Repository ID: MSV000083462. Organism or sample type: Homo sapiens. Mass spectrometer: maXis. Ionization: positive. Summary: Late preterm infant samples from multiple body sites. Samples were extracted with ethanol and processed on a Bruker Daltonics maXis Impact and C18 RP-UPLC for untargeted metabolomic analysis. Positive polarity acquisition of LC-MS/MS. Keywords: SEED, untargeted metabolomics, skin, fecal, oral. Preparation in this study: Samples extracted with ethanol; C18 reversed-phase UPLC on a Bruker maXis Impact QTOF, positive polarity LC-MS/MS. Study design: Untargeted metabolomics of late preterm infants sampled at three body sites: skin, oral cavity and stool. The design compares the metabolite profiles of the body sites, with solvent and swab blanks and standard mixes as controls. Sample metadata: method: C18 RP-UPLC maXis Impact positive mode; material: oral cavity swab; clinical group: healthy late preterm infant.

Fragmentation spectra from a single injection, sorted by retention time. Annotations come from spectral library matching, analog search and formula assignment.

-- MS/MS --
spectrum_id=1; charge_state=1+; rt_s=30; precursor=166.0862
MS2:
77.0384(7);79.0549(6) C6H7+ (C3H5NO2 lost);80.0503(3);84.9582(3);91.0547(5) C7H7+ (C2H5NO2 lost);
93.0573(2);95.0484(8) C6H7O+ (C3H5NO lost);98.9795(3);102.0438(3);103.0542(84) C8H7+ (CH5NO2 lost);
104.0573(7);105.0442(13);106.0403(4);107.0506(3);118.0664(3);
120.0808(100) C8H10N+ (CH2O2 lost);121.0858(11);122.0961(5)
-> Tentative: Phenylalanine (C9H11NO2, [M+H]+), c1ccccc1CC(N)C(=O)O, or a close isomer.

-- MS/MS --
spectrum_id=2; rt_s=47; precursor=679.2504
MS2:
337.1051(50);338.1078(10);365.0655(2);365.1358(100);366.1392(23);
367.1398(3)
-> No annotation.

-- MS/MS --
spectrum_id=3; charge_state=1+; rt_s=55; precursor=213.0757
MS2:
77.0379(7) C6H5+ (C4H8O5 lost);79.0539(5) C6H7+ (C4H6O5 lost);95.0489(16) C6H7O+ (C4H6O4 lost);105.0341(100) C7H5O+ (C3H8O4 lost);106.0369(9);
107.0495(10) C7H7O+ (C3H6O4 lost);108.0202(6);110.0348(6);121.0642(4);122.0344(11);
133.0283(9) C8H5O2+ (C2H8O3 lost);149.0600(45) C9H9O2+ (CH2O2 + H2O lost);150.0322(10);150.0634(6);151.0412(42);
152.0426(4);165.0545(11) C9H9O3+ (CH4O2 lost);167.0689(6)
-> Likely formula C10H12O5 ([M+H]+, ion C10H13O5+).

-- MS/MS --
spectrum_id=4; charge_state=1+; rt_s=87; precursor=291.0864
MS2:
95.0482(4);119.0475(8);123.0442(73) C7H7O2+ (C8H8O4 lost);133.0649(3) C9H9O+ (C6H6O5 lost);139.0388(100) C7H7O3+ (C8H8O3 lost);
140.0429(9);143.0509(3);147.0442(25) C9H7O2+ (C6H8O4 lost);148.0504(4);161.0587(15) C10H9O2+ (C5H6O4 lost);
163.0399(4) C9H7O3+ (C6H8O3 lost);165.0561(9);179.0675(7);189.0567(4);203.0649(4);
207.0647(14) C11H11O4+ (C4H4O2 lost);216.0293(4);259.1134(13)
-> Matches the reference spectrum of epicatechin. Formula C15H14O6, ion [M+H]+, structure Oc1cc(O)c2c(c1)OC(c1ccc(O)c(O)c1)C(O)C2. Alternative with the same formula: 3`,4,4`,5,7-Pentahydroxyflavan (Oc1cc(O)c2c(c1)OC(c1ccc(O)c(O)c1)CC2O).

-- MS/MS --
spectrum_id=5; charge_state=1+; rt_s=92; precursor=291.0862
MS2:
119.0492(8) C8H7O+ (C7H8O5 lost);123.0436(59) C7H7O2+ (C8H8O4 lost);124.0467(7);133.0651(3) C9H9O+ (C6H6O5 lost);139.0390(100) C7H7O3+ (C8H8O3 lost);
140.0429(5);143.0473(5);147.0441(27) C9H7O2+ (C6H8O4 lost);148.0487(4);151.0373(3);
159.0446(2) C10H7O2+ (C5H8O4 lost);161.0596(15) C10H9O2+ (C5H6O4 lost);163.0385(5) C9H7O3+ (C6H8O3 lost);165.0544(6) C9H9O3+ (C6H6O3 lost);177.0522(4);
179.0706(7) C10H11O3+ (C5H4O3 lost);189.0540(5) C11H9O3+ (C4H6O3 lost);207.0653(15) C11H11O4+ (C4H4O2 lost)
-> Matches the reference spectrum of epicatechin. Formula C15H14O6, ion [M+H]+, structure Oc1cc(O)c2c(c1)OC(c1ccc(O)c(O)c1)C(O)C2. The isomer 3`,4,4`,5,7-Pentahydroxyflavan (Oc1cc(O)c2c(c1)OC(c1ccc(O)c(O)c1)CC2O) fits about as well. (Phenylpropanoids and polyketides > Flavonoids)

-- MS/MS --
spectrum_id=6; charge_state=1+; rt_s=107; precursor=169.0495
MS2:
68.9970(15) C3HO2+ (C5H8O2 lost);81.0334(4);84.9596(5);98.0359(2);102.9673(2);
109.0289(2);111.0073(100) C5H3O3+ (C3H6O lost);112.0111(6);124.0149(6);126.0307(39) C6H6O3+•;
127.0337(3);141.0544(39) C7H9O3+ (CO lost);142.0577(5);154.0224(3)
-> Ion formula C8H9O4+; adduct and structure open. Class: Organooxygen compounds.

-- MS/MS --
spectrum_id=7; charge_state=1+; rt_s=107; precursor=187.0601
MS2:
84.0202(8);109.0649(5) C7H9O+ (CH2O4 lost);111.0051(6);112.0153(54) C5H4O3+•;126.0287(5);
127.0389(100) C6H7O3+ (C2H4O2 lost);128.0445(10);129.0891(7);141.0543(18) C7H9O3+ (CH2O2 lost);155.0336(14) C7H7O4+ (CH4O lost)
-> Likely formula C8H10O5 ([M+H]+, ion C8H11O5+).
Candidates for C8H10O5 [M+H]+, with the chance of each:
COC1=CC(=O)C(OC)(OC)C1=O (in silico) (0.09)
COC1=CC(=O)C(O)C(OC)C1=O (in silico) (0.03)
not listed (0.88)

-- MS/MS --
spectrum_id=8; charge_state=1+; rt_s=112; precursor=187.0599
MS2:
84.0202(14);95.0502(5) C6H7O+ (C2H4O4 lost);105.0446(5);109.0298(8);111.0078(20) C5H3O3+ (C3H8O2 lost);
112.0147(60) C5H4O3+•;113.0186(6);126.0286(8);127.0387(100) C6H7O3+ (C2H4O2 lost);128.0434(6);
141.0545(22) C7H9O3+ (CH2O2 lost);151.0492(5);155.0328(6) C7H7O4+ (CH4O lost)
-> Likely formula C8H10O5 ([M+H]+, ion C8H11O5+).
Candidates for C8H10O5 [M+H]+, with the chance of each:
COC1=CC(=O)C(OC)(OC)C1=O (in silico) (0.09)
COC1=CC(=O)C(O)C(OC)C1=O (in silico) (0.03)
not listed (0.88)

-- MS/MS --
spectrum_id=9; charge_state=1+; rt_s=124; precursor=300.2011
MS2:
89.0590(52) C4H9O2+ (*CCOCCO);122.0367(6);133.0862(27) C6H13O3+ (*CCOCCOCCO);137.0589(100) C8H9O2+ (C4H21NO5 lost);138.0617(4);
177.1119(10);181.0658(6);213.0877(6);215.0219(5);215.0615(6);
233.0695(4);283.1756(9) C12H27O7+ (NH3 lost)
-> C12H26O7, seen as [M+NH4]+; assigned to Hexaethylene glycol, OCCOCCOCCOCCOCCOCCO. Class: Organooxygen compounds.
Candidates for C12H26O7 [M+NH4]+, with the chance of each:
Hexaethylene glycol, OCCOCCOCCOCCOCCOCCO (0.94)
not listed (0.06)

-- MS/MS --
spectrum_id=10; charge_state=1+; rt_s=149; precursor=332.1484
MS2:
105.0338(26) C7H5O+ benzoyl;149.0594(100) C9H9O2+ (*CCOC(=O)c1ccccc1);150.0627(11)
-> C18H18O5, seen as [M+NH4]+; assigned to Diethylene glycol dibenzoate, O=C(OCCOCCOC(=O)c1ccccc1)c1ccccc1.
Candidates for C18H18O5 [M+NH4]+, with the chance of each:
Diethylene glycol dibenzoate, O=C(OCCOCCOC(=O)c1ccccc1)c1ccccc1 (0.97)
not listed (0.03)

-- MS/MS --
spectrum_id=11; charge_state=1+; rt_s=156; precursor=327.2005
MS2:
87.0424(3);89.0594(100) C4H9O2+ (*CCOCCO);90.0623(4);98.9757(3);105.0329(7) C7H5O+;
123.0431(2);133.0856(38) C6H13O3+ (*CCOCCOCCO);149.0622(3);177.1125(11) C8H17O4+ (*CCOCCOCCOCCO);183.0332(3);
215.0227(2);261.0647(4);307.1523(4);325.1634(8)
-> C14H30O8, seen as [M+H]+; assigned to heptaethylene glycol, OCCOCCOCCOCCOCCOCCOCCO. Class: Organooxygen compounds.
Candidates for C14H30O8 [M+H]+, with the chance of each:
heptaethylene glycol, OCCOCCOCCOCCOCCOCCOCCO (0.96)
not listed (0.04)

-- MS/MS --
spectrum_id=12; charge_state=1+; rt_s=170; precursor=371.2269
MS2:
89.0592(100) C4H9O2+ (*CCOCCO);90.0634(4);99.0420(5);107.0673(2);133.0854(62) C6H13O3+ (*CCOCCOCCO);
134.0892(2);149.0603(5) C9H9O2+;177.1119(12) C8H17O4+ (*CCOCCOCCOCCO);181.0470(3);205.0905(4);
233.0723(2);239.1484(2);369.1886(3);371.2285(3) C16H35O9+ (precursor)
-> C16H34O9, seen as [M+H]+; assigned to Octaethylene glycol, OCCOCCOCCOCCOCCOCCOCCOCCO. Class: Organooxygen compounds.
Candidates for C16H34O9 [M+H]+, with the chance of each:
Octaethylene glycol, OCCOCCOCCOCCOCCOCCOCCOCCO (0.91)
not listed (0.09)

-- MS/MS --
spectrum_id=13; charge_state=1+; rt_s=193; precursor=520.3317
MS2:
87.0432(6) C4H7O2+;89.0594(74) C4H9O2+ (*CCOCCO);90.0623(3);107.0698(2);131.0709(4) C6H11O3+;
133.0856(100) C6H13O3+ (*CCOCCOCCO);134.0889(8);175.0963(3) C8H15O4+;177.1121(41) C8H17O4+ (*CCOCCOCCOCCO);178.1154(4);
219.1009(3);221.1379(6) C10H21O5+ (*CCOCCOCCOCCOCCO);265.1630(3);283.1750(3);337.1058(3);
459.2799(3);503.3056(17) C22H47O12+ (NH3 lost);504.3074(4)
-> [M+NH4]+ of undecaethylene glycol (C22H46O12); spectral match. OCCOCCOCCOCCOCCOCCOCCOCCOCCOCCOCCO

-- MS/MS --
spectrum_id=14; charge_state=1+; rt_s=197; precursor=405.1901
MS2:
123.0434(9) C7H7O2+;131.0497(11) C9H7O+;139.0391(9) C7H7O3+;147.0432(8) C9H7O2+;149.0598(22) C9H9O2+;
151.0745(7) C9H11O2+;153.0535(7) C8H9O3+;161.0592(14) C10H9O2+;163.0748(8) C10H11O2+;167.0704(100) C9H11O3+;
168.0734(11);179.0722(7);181.0501(17) C9H9O4+;191.0704(14) C11H11O3+;192.0765(13) C11H12O3+•;
193.0851(11) C11H13O3+;197.0435(10) C9H9O5+;247.0842(11)
-> Likely formula C22H28O7 ([M+H]+, ion C22H29O7+).
Candidates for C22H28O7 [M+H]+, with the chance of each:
Fragransin B2, COc1cc(C2OC(c3cc(OC)c(O)c(OC)c3)C(C)C2C)cc(OC)c1O (0.05)
C=CCC1=CC2(OC)C(C)C(c3cc(OC)c(O)c(OC)c3)OC2(OC)CC1=O (in silico) (0.05)
C=CCC12CC(OC)C(=O)C(OC)=C1OC(C)C2c1cc(OC)c(O)c(OC)c1 (in silico) (0.04)
not listed (0.86)

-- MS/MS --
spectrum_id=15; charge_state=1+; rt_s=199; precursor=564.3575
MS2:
87.0447(4) C4H7O2+;89.0592(54) C4H9O2+ (*CCOCCO);90.0631(3);131.0692(5) C6H11O3+;133.0855(100) C6H13O3+ (*CCOCCOCCO);
134.0890(7);175.0964(5) C8H15O4+;177.1122(43) C8H17O4+ (*CCOCCOCCOCCO);178.1158(4);181.0496(2);
221.1385(8) C10H21O5+ (*CCOCCOCCOCCOCCO);249.1133(2);265.1640(3) C12H25O6+ (*CCOCCOCCOCCOCCOCCO);309.1905(2) C14H29O7+ (*CCOCCOCCOCCOCCOCCOCCO);337.1035(7);
547.3312(22) C24H51O13+ (NH3 lost);548.3325(5);564.3572(5) C24H54NO13+ (precursor)
-> Neutral formula C24H50O13 ([M+NH4]+); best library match dodecaethylene glycol, SMILES OCCOCCOCCOCCOCCOCCOCCOCCOCCOCCOCCOCCO. Belongs to Organic oxygen compounds > Organooxygen compounds.

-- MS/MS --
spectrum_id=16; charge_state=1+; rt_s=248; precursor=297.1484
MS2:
95.0501(2);105.0332(4) C7H5O+ (C12H16O2 lost);105.0690(19) C8H9+ (C11H12O3 lost);107.0487(58) C7H7O+ (C12H14O2 lost);108.0506(2);
119.0837(3);123.0795(2);125.0587(3);133.0647(100) C9H9O+ (C10H12O2 lost);133.0991(2);
134.0684(8);135.0809(3);145.1001(3);191.1068(3);197.0133(5);
211.0793(5);215.0227(6);225.0897(2)
-> Ion formula C19H21O3+; adduct and structure open. Class: Diarylheptanoids.

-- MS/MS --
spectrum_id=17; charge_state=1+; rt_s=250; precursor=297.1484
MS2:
79.0545(3);95.0486(3);95.0861(4) C7H11+;97.0641(3);105.0332(7) C7H5O+ (C12H16O2 lost);
105.0701(18) C8H9+ (C11H12O3 lost);107.0483(58) C7H7O+ (C12H14O2 lost);108.0529(6);109.0644(3);125.0940(3);
133.0642(100) C9H9O+ (C10H12O2 lost);134.0677(11);147.1174(3);211.0758(7) C14H11O2+ (C5H10O lost);215.0225(8);
237.0905(4);295.1511(6);295.1893(4)
-> Ion formula C19H21O3+; adduct and structure open.

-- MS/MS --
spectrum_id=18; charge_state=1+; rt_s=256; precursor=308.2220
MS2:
105.0687(2);107.0856(4) C8H11+;109.1010(4) C8H13+ (C10H17NO3 lost);119.0847(3) C9H11+ (C9H19NO3 lost);122.0593(8) C7H8NO+ (C11H22O2 lost);
123.0773(5);133.1010(3) C10H13+ (C8H17NO3 lost);135.0798(2);136.0763(7) C8H10NO+ (C10H20O2 lost);137.0931(3);
149.0977(3);179.1298(11) C11H17NO+•;192.1375(4) C12H18NO+ (C6H12O2 lost);262.2155(15) C17H28NO+ (CH2O2 lost);263.2208(2);
290.2109(65) C18H28NO2+ (H2O lost);291.2137(11);308.2220(100) C18H30NO3+ (precursor)
-> Likely formula C18H29NO3 ([M+H]+, ion C18H30NO3+).

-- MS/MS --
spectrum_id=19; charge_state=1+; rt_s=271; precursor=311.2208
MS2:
81.0716(6);95.0848(7) C7H11+;105.0332(59) C7H5O+;105.0714(6);107.0499(6) C7H7O+;
107.0850(11) C8H11+;119.0856(9) C9H11+ (C9H20O4 lost);131.0857(6) C10H11+ (C8H20O4 lost);133.1016(8) C10H13+ (C8H18O4 lost);145.0984(6);
149.0593(100) C9H9O2+ (C9H22O2 lost);159.1147(5);163.1109(6) C11H15O+ (C7H16O3 lost);165.0892(8);197.0105(10);
215.0233(13);309.1715(8);309.2038(45)
-> Ion formula C18H31O4+; adduct and structure open.

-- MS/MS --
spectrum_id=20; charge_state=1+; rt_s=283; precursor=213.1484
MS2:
67.0555(3);77.0391(15) C6H5+ (C6H16O3 lost);79.0549(13) C6H7+ (C6H14O3 lost);81.0698(18) C6H9+ (C6H12O3 lost);91.0541(19) C7H7+ (C5H14O3 lost);
93.0692(17) C7H9+ (C5H12O3 lost);95.0498(10) C6H7O+ (C6H14O2 lost);95.0851(11) C7H11+ (C5H10O3 lost);105.0332(100) C7H5O+ (C5H16O2 lost);105.0687(7) C8H9+ (C4H12O3 lost);
106.0370(11);107.0853(13) C8H11+ (C4H10O3 lost);117.0708(4) C9H9+ (C3H12O3 lost);131.0869(5);133.1027(8);
135.1182(4);149.0593(57);150.0626(7)
-> Ion formula C12H21O3+; adduct and structure open.

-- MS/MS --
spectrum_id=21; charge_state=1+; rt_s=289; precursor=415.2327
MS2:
79.0551(6) C6H7+;81.0687(6) C6H9+;83.0849(24) C6H11+;97.1007(56) C7H13+;107.0850(20) C8H11+;
109.1001(5) C8H13+;111.0800(5) C7H11O+;125.0957(100) C8H13O+;126.0992(11);135.0803(15) C9H11O+;
143.1057(5) C8H15O2+;149.0601(8) C9H9O2+;153.0903(6) C9H13O2+;171.1016(31) C9H15O3+;189.1118(46) C9H17O4+;
227.1274(38) C12H19O4+ (C9H16O4 lost);261.1096(6);415.2322(34) C21H35O8+ (precursor)
-> Ion formula C21H35O8+; adduct and structure open.

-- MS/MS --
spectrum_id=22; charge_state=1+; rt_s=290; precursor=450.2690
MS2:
83.0855(5) C6H11+;97.1012(17) C7H13+;107.0853(9) C8H11+;125.0951(63) C8H13O+;126.0987(6);
143.1072(7) C8H15O2+;153.0921(10) C9H13O2+;171.1018(34) C9H15O3+;189.1120(52) C9H17O4+;190.1141(8);
227.1275(87) C12H19O4+;228.1319(10);245.1380(100) C12H21O5+;246.1437(14);333.1679(5) C19H25O5+ (C2H15NO4 lost);
397.2222(17) C21H33O7+ (2 H2O + NH3 lost);415.2321(21) C21H35O8+ (H2O + NH3 lost);447.2359(10)
-> Best ion formula, uncertain: C21H40NO9+.

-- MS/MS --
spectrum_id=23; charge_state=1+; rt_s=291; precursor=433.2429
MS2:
83.0850(7) C6H11+;97.1007(26) C7H13+;107.0848(15) C8H11+;109.1018(4) C8H13+;125.0956(65) C8H13O+;
126.0994(8);135.0805(7) C9H11O+;143.1071(6) C8H15O2+;153.0888(12);171.1015(32) C9H15O3+;
189.1116(59) C9H17O4+;190.1143(5);227.1276(94) C12H19O4+;228.1319(11);245.1383(100) C12H21O5+ (C9H16O4 lost);
246.1432(11);397.2227(12) C21H33O7+ (2 H2O lost);415.2347(14) C21H35O8+ (H2O lost)
-> Best ion formula, uncertain: C21H37O9+.

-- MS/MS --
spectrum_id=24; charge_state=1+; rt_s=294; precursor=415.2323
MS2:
79.0550(6) C6H7+;81.0702(7) C6H9+;83.0853(22) C6H11+;93.0700(6) C7H9+;97.1010(61) C7H13+;
107.0850(23) C8H11+;111.0810(6) C7H11O+;125.0955(100) C8H13O+;126.0992(8);135.0804(10) C9H11O+;
143.1081(6);153.0900(9) C9H13O2+;171.1015(33) C9H15O3+;189.1123(45) C9H17O4+;227.1280(53) C12H19O4+ (C9H16O4 lost);
228.1304(6);397.2219(6) C21H33O7+ (H2O lost);415.2332(39) C21H35O8+ (precursor)
-> Ion formula C21H35O8+; adduct and structure open.

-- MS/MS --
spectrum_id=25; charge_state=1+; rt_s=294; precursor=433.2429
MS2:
83.0849(6) C6H11+;97.1007(22) C7H13+;107.0852(9) C8H11+;125.0957(56) C8H13O+;126.0992(5);
135.0802(5) C9H11O+;143.1062(4) C8H15O2+;153.0914(6) C9H13O2+;171.1014(24) C9H15O3+;189.1122(42) C9H17O4+;
190.1154(5);227.1277(100) C12H19O4+;228.1309(13);245.1384(51) C12H21O5+ (C9H16O4 lost);246.1424(7);
397.2228(11) C21H33O7+ (2 H2O lost);415.2334(18) C21H35O8+ (H2O lost);416.2362(4)
-> Best ion formula, uncertain: C21H37O9+.

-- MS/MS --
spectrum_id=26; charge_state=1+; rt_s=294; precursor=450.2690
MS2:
83.0859(4);97.1007(17) C7H13+;107.0845(6) C8H11+;125.0955(46) C8H13O+;135.0801(4) C9H11O+;
143.1065(5) C8H15O2+;153.0926(8);171.1016(21) C9H15O3+;189.1117(42) C9H17O4+;190.1147(4);
227.1276(100) C12H19O4+;228.1303(11);245.1386(58) C12H21O5+;246.1411(8);397.2227(16) C21H33O7+ (2 H2O + NH3 lost);
415.2315(32) C21H35O8+ (H2O + NH3 lost);416.2351(8);447.2377(6)
-> Best ion formula, uncertain: C21H40NO9+.

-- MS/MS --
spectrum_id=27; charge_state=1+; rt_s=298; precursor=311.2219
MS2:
79.0545(7) C6H7+;91.0536(7) C7H7+;93.0707(11) C7H9+;95.0858(7) C7H11+;105.0326(53) C7H5O+;
105.0695(7) C8H9+;107.0855(13) C8H11+;109.1017(8) C8H13+;121.1004(7) C9H13+ (C9H18O4 lost);125.0944(8);
137.0962(7) C9H13O+ (C9H18O3 lost);139.1117(8) C9H15O+ (C9H16O3 lost);149.0596(100) C9H9O2+ (C9H22O2 lost);149.0956(7) C10H13O+ (C8H18O3 lost);151.1102(8);
165.0927(8);235.0861(11);293.2115(12) C18H29O3+ (H2O lost)
-> Ion formula C18H31O4+; adduct and structure open.

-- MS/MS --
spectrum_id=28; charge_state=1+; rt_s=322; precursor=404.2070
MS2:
69.0350(5);81.0351(4);83.0509(7);93.0688(30) C7H9+;95.0490(5) C6H7O+;
105.0698(100) C8H9+;106.0721(8);109.1021(4);111.0437(13) C6H7O2+;119.0491(6) C8H7O+;
119.0845(4) C9H11+;121.0648(88) C8H9O+;122.0682(10);129.0541(15) C6H9O3+;147.0666(6);
149.0967(4);163.0737(5);401.2811(6)
-> Likely formula C22H26O6 ([M+NH4]+, ion C22H30NO6+).
Candidates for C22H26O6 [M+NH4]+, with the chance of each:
Cc1ccc(C2OC3COC(c4ccc(C)cc4)OC3C(C(O)CO)O2)cc1 (0.47)
Cc1ccc(C2OCC(C(O)C(O)C3COC(c4ccc(C)cc4)O3)O2)cc1 (0.09)
Cc1ccccc1C1OC2COC(c3ccccc3C)OC2C(C(O)CO)O1 (0.04)
Cc1ccc(C2OCC(C3OC(c4ccc(C)cc4)OC3C(O)CO)O2)cc1 (0.03)
not listed (0.37)

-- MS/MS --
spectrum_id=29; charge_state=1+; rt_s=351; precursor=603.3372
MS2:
97.1007(10) C7H13+;125.0959(34) C8H13O+;153.0908(15) C9H13O2+;171.1020(27) C9H15O3+;189.1121(47) C9H17O4+;
190.1167(7);227.1279(100) C12H19O4+;228.1314(14);245.1392(11) C12H21O5+;379.2122(11) C21H31O6+;
397.2218(58) C21H33O7+;398.2260(14);415.2326(62) C21H35O8+ (C9H16O4 lost);416.2360(15);549.3051(6) C30H45O9+ (3 H2O lost);
567.3166(12) C30H47O10+ (2 H2O lost);585.3270(14) C30H49O11+ (H2O lost);586.3304(5)
-> Best ion formula, uncertain: C30H51O12+.
